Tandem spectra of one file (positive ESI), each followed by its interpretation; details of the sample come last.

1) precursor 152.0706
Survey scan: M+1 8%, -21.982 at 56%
**HIGH, 50-100%** 152.071 [precursor]
**MID, 10-50%** 108.081 [C7H10N+ loss of CO2],124.076 [C7H10NO+ loss of CO]
**LOW, 0-10%** 53.039 [C4H5+ loss of C4H5NO2],56.050 [C3H6N+ loss of C5H4O2],63.007,65.039 [C5H5+ loss of C3H5NO2],66.047,67.054 [C5H7+ loss of C3H3NO2],79.054 [C6H7+ loss of C2H3NO2],80.050 [C5H6N+ loss of C3H4O2],92.004,92.050 [C6H6N+ loss of C2H4O2],93.057 [C6H7N+•],95.049 [C6H7O+ loss of C2H3NO],95.060,105.045,106.049,106.065 [C7H8N+ loss of CH2O2],107.073 [C7H9N+•],110.060 [C6H8NO+ loss of C2H2O],135.027
Annotation?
Ion formula C8H10NO2+; adduct and structure open. Likely class: Pyridines and derivatives. RT 9.9 min. CE 53.
Chance of each structure: 2,6-dimethylpyridine-4-carboxylic acid, Cc1cc(C(=O)O)cc(C)n1 as [M+H]+ 0.17; 1,5-dimethylpyridin-1-ium-3-carboxylic acid, Cc1cc(C(=O)O)c[n+](C)c1 as [M]+ 0.05; something else 0.78

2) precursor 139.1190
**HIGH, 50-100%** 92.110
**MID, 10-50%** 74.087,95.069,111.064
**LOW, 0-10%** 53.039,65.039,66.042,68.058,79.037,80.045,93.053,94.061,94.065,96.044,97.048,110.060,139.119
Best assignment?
Not annotated. RT 10.0 min. CE 53.

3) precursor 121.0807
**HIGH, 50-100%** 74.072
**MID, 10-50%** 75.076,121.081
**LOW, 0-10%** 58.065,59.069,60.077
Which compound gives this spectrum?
Not annotated. RT 10.2 min. CE 53.

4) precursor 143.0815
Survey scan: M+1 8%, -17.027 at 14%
**HIGH, 50-100%** 81.045 [C4H5N2+ loss of C2H6O2]
**MID, 10-50%** 95.060 [C5H7N2+ loss of CH4O2],125.071 [C6H9N2O+ loss of H2O],143.082 [precursor]
**LOW, 0-10%** 54.034 [C3H4N+ loss of C3H7NO2],68.050 [C4H6N+ loss of C2H5NO2],82.053,83.060,99.055
Which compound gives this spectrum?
Ion C6H11N2O2+, likely [M+H]+ of C6H10N2O2; structure open. RT 10.2 min. CE 53.

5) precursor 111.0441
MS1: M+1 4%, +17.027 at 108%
**HIGH, 50-100%** 55.055 [C4H7+ loss of C2O2],83.049 [C5H7O+ loss of CO]
**MID, 10-50%** 65.039 [C5H5+ loss of CH2O2],69.034 [C4H5O+ loss of C2H2O],70.065,111.044 [precursor]
**LOW, 0-10%** 53.003 [C3HO+ loss of C3H6O],82.041,82.053,101.082
What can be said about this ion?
Level 4: C6H7O2+. RT 10.8 min. CE 53.

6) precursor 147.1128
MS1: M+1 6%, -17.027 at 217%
**HIGH, 50-100%** 130.086 [C6H12NO2+ loss of NH3]
**MID, 10-50%** 64.927,70.029 [C3H4NO+ loss of C3H11NO],70.065 [C4H8N+ loss of C2H7NO2],112.076 [C6H10NO+ loss of H2O + NH3],123.965
**LOW, 0-10%** 58.065,60.045 [C2H6NO+ loss of C4H9NO],62.060 [C2H8NO+ loss of C4H7NO],68.050 [C4H6N+ loss of C2H9NO2],69.034 [C4H5O+ loss of C2H10N2O],82.065,86.060 [C4H8NO+ loss of C2H7NO],88.039 [C3H6NO2+ loss of C3H9N],100.076 [C5H10NO+ loss of CH5NO],101.017,111.057,129.103,147.113 [precursor]
What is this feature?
Ion formula C6H15N2O2+; adduct and structure open. RT 11.1 min. CE 53.

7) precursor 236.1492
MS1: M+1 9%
**HIGH, 50-100%** 236.149 [precursor]
**MID, 10-50%** 60.081 [C3H10N+ loss of C7H12O5],104.107 [C5H14NO+ loss of C5H8O4]
**LOW, 0-10%** 57.034 [C3H5O+ loss of C7H17NO4],58.066 [C3H8N+ loss of C7H14O5],69.034 [C4H5O+ loss of C6H17NO4],73.028 [C3H5O2+ loss of C7H17NO3],85.029,87.044 [C4H7O2+ loss of C6H15NO3],92.002,97.028,99.044 [C5H7O2+ loss of C5H15NO3],103.039,115.039,117.055,192.029
Annotation?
Ion formula C10H22NO5+; adduct and structure open. RT 11.9 min. CE 53.

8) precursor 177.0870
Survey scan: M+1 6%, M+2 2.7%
**HIGH, 50-100%** 60.045 [C2H6NO+ loss of C4H7NO3],136.049
**MID, 10-50%** 136.062 [C4H10NO4+ loss of C2H3N],160.076
**LOW, 0-10%** 74.060 [C3H8NO+ loss of C3H5NO3],90.055 [C3H8NO2+ loss of C3H5NO2],91.054,115.054,117.057,119.035,121.999,177.087 [precursor]
Identity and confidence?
Ion formula C6H13N2O4+; adduct and structure open. Likely class: Carboxylic acids and derivatives. RT 12.5 min. CE 53.

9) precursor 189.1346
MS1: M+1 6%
**HIGH, 50-100%** 70.065 [C4H8N+ loss of C3H9N3O2]
**MID, 10-50%** 57.045 [C2H5N2+ loss of C5H12N2O2],74.071,116.071 [C5H10NO2+ loss of C2H7N3],189.135 [precursor]
**LOW, 0-10%** 72.081 [C4H10N+ loss of C3H7N3O2],84.044,86.096,91.999,92.004,144.114 [C6H14N3O+ loss of CH3NO],149.943,158.093
What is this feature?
Ion C7H17N4O2+, likely [M+H]+ of C7H16N4O2; structure open. Likely class: Carboxylic acids and derivatives. RT 15.4 min. CE 53.
Chance of each structure for C7H16N4O2 [M+H]+: N(5)-methyl-arginine, CN(CCCC(N)C(=O)O)C(=N)N 0.11; something else 0.89

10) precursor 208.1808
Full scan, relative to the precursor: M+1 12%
**HIGH, 50-100%** 70.065 [C4H8N+ loss of C8H14N2],72.081 [C4H10N+ loss of C8H12N2],84.960,94.065 [C6H8N+ loss of C6H14N2],120.081 [C8H10N+ loss of C4H12N2]
**MID, 10-50%** 84.081 [C5H10N+ loss of C7H12N2],96.044,96.081 [C6H10N+ loss of C6H12N2],102.970,103.054 [C8H7+ loss of C4H15N3],104.058,110.097 [C7H12N+ loss of C5H10N2],121.084,139.123 [C8H15N2+ loss of C4H7N],143.997,191.154 [C12H19N2+ loss of NH3],208.181 [precursor]
**LOW, 0-10%** 56.965,67.054 [C5H7+ loss of C7H15N3],93.058,96.094,174.939
What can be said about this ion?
Ion formula C12H22N3+; adduct and structure open. RT 16.3 min. CE 53.

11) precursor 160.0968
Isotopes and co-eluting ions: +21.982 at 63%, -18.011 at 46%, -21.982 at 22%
**HIGH, 50-100%** 84.044 [C4H6NO+ loss of C3H8O2],103.039 [C4H7O3+ loss of C3H7N],116.071 [C5H10NO2+ loss of C2H4O]
**MID, 10-50%** 52.915,85.029 [C4H5O2+ loss of C3H9NO],92.003,97.029 [C5H5O2+ loss of C2H9NO],98.060 [C5H8NO+ loss of C2H6O2],139.171,144.066 [C6H10NO3+ loss of CH4]
Best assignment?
Ion formula C7H14NO3+; adduct and structure open. RT 16.3 min. CE 53.

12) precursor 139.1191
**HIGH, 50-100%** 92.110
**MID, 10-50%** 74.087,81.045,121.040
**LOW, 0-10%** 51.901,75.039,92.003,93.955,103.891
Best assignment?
No confident match or formula. RT 17.1 min. CE 53.

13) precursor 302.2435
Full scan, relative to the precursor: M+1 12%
**HIGH, 50-100%** 243.170 [C12H23N2O3+ loss of C3H9N]
**MID, 10-50%** 58.065 [C3H8N+],60.081 [C3H10N+],67.054 [C5H7+],84.081 [C5H10N+],184.097,302.245 [precursor]
**LOW, 0-10%** 55.055 [C4H7+],56.050 [C3H6N+],57.956,59.073,60.912,65.039,92.000,92.005,110.097 [C7H12N+ loss of C8H20N2O3],112.112 [C7H14N+ loss of C8H18N2O3],138.091 [C8H12NO+ loss of C7H20N2O2],197.165 [C11H21N2O+ loss of C4H11NO2],199.144 [C10H19N2O2+ loss of C5H13NO],215.175 [C11H23N2O2+ loss of C4H9NO]
Identity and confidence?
Ion formula C15H32N3O3+; adduct and structure open. Likely class: Carboxylic acids and derivatives. RT 17.9 min. CE 53.

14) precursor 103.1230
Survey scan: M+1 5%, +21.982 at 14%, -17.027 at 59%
**HIGH, 50-100%** 86.097 [C5H12N+ loss of NH3]
**MID, 10-50%** 62.060,69.070
**LOW, 0-10%** 58.065 [C3H8N+ loss of C2H7N],61.040,86.060
What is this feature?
Ion formula C5H15N2+; adduct and structure open. This ion alone may not settle the call. RT 20.1 min. CE 53.

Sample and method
Species: Mus musculus
Mass spectrometer: Thermo Q Exactive Orbitrap
Treatment: vehicle (saline)
Material: duodenum intestinal content
Time: 4 h after injection
Sample: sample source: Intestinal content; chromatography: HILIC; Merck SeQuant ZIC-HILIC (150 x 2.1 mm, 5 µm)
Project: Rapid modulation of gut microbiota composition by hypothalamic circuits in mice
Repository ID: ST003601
